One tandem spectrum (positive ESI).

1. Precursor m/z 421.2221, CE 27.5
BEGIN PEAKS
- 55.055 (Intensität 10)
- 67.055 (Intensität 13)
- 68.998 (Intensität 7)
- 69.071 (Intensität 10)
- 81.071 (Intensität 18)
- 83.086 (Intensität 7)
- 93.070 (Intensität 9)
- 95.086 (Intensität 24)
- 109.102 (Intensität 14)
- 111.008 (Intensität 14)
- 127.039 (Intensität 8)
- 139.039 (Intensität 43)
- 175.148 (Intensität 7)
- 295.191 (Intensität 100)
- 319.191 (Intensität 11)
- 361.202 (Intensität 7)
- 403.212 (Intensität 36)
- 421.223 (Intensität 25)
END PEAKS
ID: Ion formula probably C23H33O7+. Confidence 0.86.
Annotated peaks: 55.055 C4H7+ | 67.055 C5H7+ | 68.998 C3HO2+ | 69.071 C5H9+ | 81.071 C6H9+ | 83.086 C6H11+ | 93.070 C7H9+ | 95.086 C7H11+ | 109.102 C8H13+ | 111.008 C5H3O3+ | 127.039 C6H7O3+ | 139.039 C7H7O3+ | 175.148 C13H19+ | 295.191 C17H27O4+ | 319.191 C19H27O4+ | 361.202 C21H29O5+ (loss of C2H4O2) | 403.212 C23H31O6+ (loss of H2O) | 421.223 C23H33O7+ precursor

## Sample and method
Organism listed for the study: Nephrolepis auriculata
Acquired on: Q Exactive
Project: Reference metabolome of Nephrolepis auriculata, several tissues, redundant spectra removed
